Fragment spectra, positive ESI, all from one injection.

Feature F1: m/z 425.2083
Tall	147.0442 [C9H7O2+] 177.0544 [C10H9O3+]
Medium	145.0294 178.0580 249.1604 [C14H21N2O2+]
Short	117.0335 [C8H5O+] 146.0322 148.0468 279.1677
Ion C24H29N2O5+, likely [M+H]+ of C24H28N2O5; structure open. Retention 4.7 min.
Possible structures for C24H28N2O5 [M+H]+ (probability): COc1cc(C=CC(=O)NCCCCCNC(=O)C=Cc2ccc(O)cc2)ccc1O (in silico): 0.22 | none of these: 0.78

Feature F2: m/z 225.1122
Tall	189.0917 [C12H13O2+]
Medium	91.0539 [C7H7+] 105.0704 [C8H9+] 133.0643 [C9H9O+] 161.0963 [C11H13O+] 207.1011 [C12H15O3+]
Short	119.0476 119.0843 128.0598 129.0627 133.1022 136.0513 146.0748 147.0430 149.0587 [C9H9O2+] 150.0666 153.0556 168.0784 175.0450 190.0947
The ion is C12H17O4+. Retention 3.7 min.

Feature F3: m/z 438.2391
Tall	147.0441 [C9H7O2+ coumaroyl acylium] 204.1023 [C12H14NO2+ (*CCCNC(=O)C=Cc1ccc(O)cc1)]
Medium	148.0475 275.1761 [C16H23N2O2+] 292.2025 [C16H26N3O2+] 438.2392 [C25H32N3O4+ precursor]
Short	119.0494 [C8H7O+ (*C=Cc1ccc(O)cc1)] 203.1179 [C12H15N2O+] 205.1053 218.1178 221.1290 [C12H17N2O2+ (*NCCCNC(=O)C=Cc1ccc(O)cc1)] 274.1914 [C16H24N3O+] 276.1778 293.2060
[M+H]+, C25H31N3O4, O=C(C=Cc1ccc(O)cc1)NCCCCNCCCNC(=O)C=Cc1ccc(O)cc1, Dicoumaroyl Spermidine [level 2]. Retention 3.8 min.

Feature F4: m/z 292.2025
Tall	147.0443 [C9H7O2+] 204.1018 [C12H14NO2+]
Medium	119.0492 [C8H7O+]
Short	72.0823 148.0486 205.1049 275.1752 [C16H23N2O2+]
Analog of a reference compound (NCCCCNCCCNC(=O)C=Cc1ccccc1); mass difference +15.9949, +O. Formula C16H25N3O2, [M+H]+. Most simply an extra oxygen (hydroxylated or oxidized form), position undetermined. The scaffold is a hypothesis. May be an in-source fragment of F3. Retention 3.8 min.

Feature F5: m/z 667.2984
Tall	337.1183 [C19H17N2O4+] 338.1242 [C16H20NO7+] 478.1982 [C26H28N3O6+] 622.0265
Medium	311.1361 339.1324 [C19H19N2O4+] 369.1459 [C20H21N2O5+] 370.1553 [C23H20N3O2+] 371.1600 [C20H23N2O5+] 452.2172 [C25H30N3O5+] 479.2018 510.2242 [C27H32N3O7+] 511.2256 635.2727 [C33H39N4O9+]
Short	140.0673 166.0867 [C9H12NO2+] 204.0669 287.1418 313.1185 [C17H17N2O4+] 453.2226 459.1828 474.1686 [C31H24NO4+] 475.1747 [C28H27O7+] 476.1762 496.2075 [C26H30N3O7+] 615.2478 623.0311 636.2735
Ion C34H43N4O10+, likely [M+H]+ of C34H42N4O10; structure open. Class: Tetrapyrroles and derivatives. Retention 4.1 min.
Possible structures for C34H42N4O10 [M+H]+ (probability): COC(=O)C1C(=O)c2c([nH]c(CC3NC(=O)C(C)=C3CCO)c2C)C1c1[nH]c(CC2NC(=O)C(C(O)CO)=C2C)c(C)c1CCC(=O)O (in silico): 0.16 | none of these: 0.84

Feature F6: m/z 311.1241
Tall	136.0755 [C8H10NO+ tyrosine immonium] 165.0546 [C9H9O3+ (*C(Cc1ccc(O)cc1)C(=O)O)]
Medium	84.0447 [C4H6NO+] 119.0489 [C8H7O+] 123.0439 [C7H7O2+] 147.0441 [C9H7O2+] 202.0870 [C12H12NO2+]
Short	91.0540 [C7H7+ benzyl/tropylium] 95.0479 121.0651 123.0790 124.0496 130.0487 137.0781 144.0464 166.0587 182.0807 [C9H12NO3+ (*NC(Cc1ccc(O)cc1)C(=O)O)] 238.1018 248.0951 294.0998
Putatively Glutamyltyrosine (C14H18N2O6, [M+H]+): NC(CCC(=O)NC(Cc1ccc(O)cc1)C(=O)O)C(=O)O. Retention 0.6 min.

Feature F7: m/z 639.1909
Tall	331.0808 [C17H15O7+]
Medium	207.0656 [C11H11O4+] 332.0858
Short	175.0401 333.0854
The ion is C29H35O16+. Retention 4.1 min.

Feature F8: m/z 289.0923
Tall	127.0389 [C6H7O3+]
Medium	99.0439 [C5H7O2+] 109.0280 [C6H5O2+]
Short	81.0345 85.0289 [C4H5O2+] 97.0280 [C5H5O2+] 110.0318 123.0455 128.0430 132.0665
The ion is C12H17O8+. Retention 0.3 min.

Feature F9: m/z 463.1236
Tall	313.0708 [C17H13O6+] 343.0815 [C18H15O7+]
Medium	314.0758 339.0873 [C19H15O6+] 344.0846 353.1028 [C20H17O6+] 367.0800 [C20H15O7+] 379.0838 391.0827 [C22H15O7+] 409.0966 427.1065
Short	107.0498 [C7H7O+] 283.0608 [C16H11O5+] 293.0846 301.0724 305.0832 315.0769 323.0907 325.0684 327.0855 338.0800 340.0890 354.1067 368.0847 381.0965 [C21H17O7+] 397.0909 [C21H17O8+] 410.0898 428.1032
The ion is C22H23O11+. Class: Flavonoids. Retention 3.6 min.

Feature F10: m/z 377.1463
Tall	243.0879 [C12H11N4O2+ (*n1c2nc(=O)[nH]c(=O)c-2nc2cc(C)c(C)cc21)]
Medium	172.0869 [C10H10N3+] 216.0774 244.0902 377.1464 [C17H21N4O6+ precursor]
Short	198.0656 [C11H8N3O+] 200.0810 [C11H10N3O+] 359.1355 [C17H19N4O5+]
Riboflavin, C17H20N4O6, [M+H]+, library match (level 2). SMILES Cc1cc2nc3c(=O)[nH]c(=O)nc-3n(CC(O)C(O)C(O)CO)c2cc1C. (Organoheterocyclic compounds > Pteridines and derivatives). Retention 3.3 min.

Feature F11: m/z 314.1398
Tall	121.0647 [C8H9O+ (*CCc1ccc(O)cc1)] 145.0286 [C9H5O2+] 177.0547 [C10H9O3+ feruloyl acylium]
Medium	103.0535 [C8H7+] 117.0334 [C8H5O+] 122.0686 149.0600 [C9H9O2+ (*C=Cc1ccc(O)c(OC)c1)]
Short	91.0545 [C7H7+ benzyl/tropylium] 93.0692 [C7H9+] 105.0340 146.0312 147.0384 178.0577 314.1358 [C18H20NO4+ precursor]
C18H19NO4, seen as [M+H]+. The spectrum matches feruloyltyramine, COc1cc(C=CC(=O)NCCc2ccc(O)cc2)ccc1O (MSI level 2). Retention 4.4 min.

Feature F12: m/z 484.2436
Tall	177.0554 [C10H9O3+] 234.1120 [C13H16NO3+] 322.2155 [C22H28NO+]
Medium	145.0298 163.0388 [C9H7O3+] 178.0605 220.0973 [C12H14NO3+] 291.1700 [C16H23N2O3+] 305.1888 308.1952 484.2416 [C26H34N3O6+ precursor]
Short	117.0351 129.1395 [C7H17N2+] 155.1181 [C8H15N2O+] 164.0413 220.0736 235.1141 251.1399 [C13H19N2O3+] 304.2047 [C22H26N+] 306.1893 323.2193
The ion is C26H34N3O6+. Retention 3.7 min.

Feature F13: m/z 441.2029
Tall	177.0550 [C10H9O3+ feruloyl acylium]
Medium	145.0284 [C9H5O2+] 178.0583 265.1549 [C14H21N2O3+ (*NCCCCNC(=O)C=Cc1ccc(O)c(OC)c1)]
Short	117.0334 [C8H5O+] 146.0324 149.0598 [C9H9O2+ (*C=Cc1ccc(O)c(OC)c1)]
Neutral formula C24H28N2O6 ([M+H]+); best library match Diferuloyl putrescine, SMILES COc1cc(C=CC(=O)NCCCCNC(=O)C=Cc2ccc(O)c(OC)c2)ccc1O. Retention 4.5 min.

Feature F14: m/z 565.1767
Tall	127.0386 [C6H7O3+]
Medium	128.0411 145.0505 [C6H9O4+]
Short	103.0395 [C4H7O3+] 129.0443 187.0604 [C8H11O5+] 209.0813 [C11H13O4+] 271.0800 433.1408
Ion C23H33O16+, likely [M+H]+ of C23H32O16; structure open. Retention 3.1 min.
Possible structures for C23H32O16 [M+H]+ (probability): Cc1occc(=O)c1OC1OC(COC(=O)CC(C)(O)CC(=O)O)C(O)C(O)C1OC1OCC(O)(CO)C1O: 0.44 | none of these: 0.56

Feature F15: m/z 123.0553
Tall	80.0493 [C5H6N+] 123.0555 [C6H7N2O+ precursor]
Medium	78.0347 [C5H4N+] 96.0443 [C5H6NO+]
Short	79.0393 81.0537
Best structure, with high confidence: Nicotinamide, NC(=O)c1cccnc1 (C6H6N2O, [M+H]+). Class: Pyridines and derivatives. Retention 0.3 min.
Possible structures for C6H6N2O [M+H]+ (probability): Nicotinamide, NC(=O)c1cccnc1: 0.91 | none of these: 0.09

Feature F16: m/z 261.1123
Tall	159.0444 [C10H7O2+] 166.0781 [C13H10+•]
Medium	103.0549 [C8H7+] 131.0488 [C9H7O+] 133.0638 [C9H9O+] 135.0425 147.0454 149.0218 165.0707 [C13H9+] 167.0813 175.0367 177.0544 [C10H9O3+] 179.0862 [C14H11+] 181.1002 [C14H13+] 182.0728 [C13H10O+•] 184.0888 [C13H12O+•] 199.1081 225.0887 243.1022 [C15H15O3+] 261.1125 [C15H17O4+ precursor]
Short	113.0606 [C6H9O2+] 115.0549 [C9H7+] 141.0677 143.0872 180.0925 183.0806 [C13H11O+] 205.0527 228.0773
The ion is C15H17O4+. Retention 4.3 min.

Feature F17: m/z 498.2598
Tall	177.0547 [C10H9O3+]
Medium	145.0288 [C9H5O2+] 178.0590 234.1130 [C13H16NO3+] 255.0654 [C15H11O4+] 305.1867 [C17H25N2O3+] 322.2124 [C17H28N3O3+] 323.2153 498.2595 [C27H36N3O6+ precursor]
Short	146.1643 233.1288 235.1158 248.1282 251.1391 [C13H19N2O3+] 304.2023 [C17H26N3O2+]
Ion C27H36N3O6+, likely [M+H]+ of C27H35N3O6; structure open. Retention 3.9 min.
Possible structures for C27H35N3O6 [M+H]+ (probability): Di-feruloyl-spermidine, COc1cc(C=CC(=O)NCCCCNCCCNC(=O)C=Cc2ccc(O)c(OC)c2)ccc1O: 0.18 | COc1cc(C=CC(=O)NCCCN(CCCCN)C(=O)C=Cc2ccc(O)c(OC)c2)ccc1O: 0.12 | COc1cc(C=CC(=O)NCCCCN(CCCN)C(=O)C=Cc2ccc(O)c(OC)c2)ccc1O: 0.05 | none of these: 0.65

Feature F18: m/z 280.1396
Tall	216.1237 [C10H18NO4+]
Medium	130.0857 [C6H12NO2+] 161.0685 198.1131 [C10H16NO3+] 244.1185 [C11H18NO5+] 262.1282 [C11H20NO6+]
Short	72.0817 [C4H10N+] 84.0832 87.0325 97.0268 102.0912 [C5H12NO+] 112.0398 114.0919 [C6H12NO+] 118.0865 [C5H12NO2+] 126.0886 127.0395 143.0562 150.0906 [C9H12NO+] 154.0875 156.1038 180.1021 196.0975 [C10H14NO3+] 199.1164 217.1271 234.1343 [C10H20NO5+] 245.1172 263.1347
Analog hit: a known compound | CC(C)(C)C(N)C(=O)OCC(=O)C(O)C(O)C(O)CO | [M+H]+ | delta -14.0157 | -CH2. So [M+H]+ of C11H21NO7. The link is tentative. Retention 0.3 min.

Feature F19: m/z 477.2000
Tall	477.2004 [C25H30N2NaO6+ precursor]
Medium	271.0607 [C15H11O5+]
Short	301.1512 [C15H22N2NaO3+] 447.1583 462.1783
Ion C25H30N2NaO6+, likely [M+Na]+ of C25H30N2O6; structure open. Class: Cinnamic acids and derivatives. Another ion of the same compound would help confirm this. Retention 4.6 min.

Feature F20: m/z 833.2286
Tall	255.0654 [C15H11O4+]
Medium	256.0691 417.1177 [C21H21O9+]
Short	418.1211 493.2779
The ion is C42H41O18+. Retention 3.5 min.
Possible structures for C21H20O9 [2M+H]+ (probability): Daidzin, O=c1c(-c2ccc(O)cc2)coc2cc(OC3OC(CO)C(O)C(O)C3O)ccc12: 0.30 | O=c1cc(-c2ccccc2)oc2cc(OC3OC(CO)C(O)C(O)C3O)cc(O)c12: 0.11 | Toringin, O=c1cc(-c2ccccc2)oc2cc(O)cc(OC3OC(CO)C(O)C(O)C3O)c12: 0.03 | O=c1cc(-c2ccc(OC3OC(CO)C(O)C(O)C3O)c(O)c2)oc2ccccc12: 0.03 | none of these: 0.53

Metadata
Source given for the study: food metagenome
Mass spectrometer: maXis
Preparation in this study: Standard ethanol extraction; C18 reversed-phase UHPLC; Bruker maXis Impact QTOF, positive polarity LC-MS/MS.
Run details: extract: ethanol; method: C18 RP-UHPLC, positive mode, maXis Impact
Title: GFOP - Food - Plate20 fruit/veg
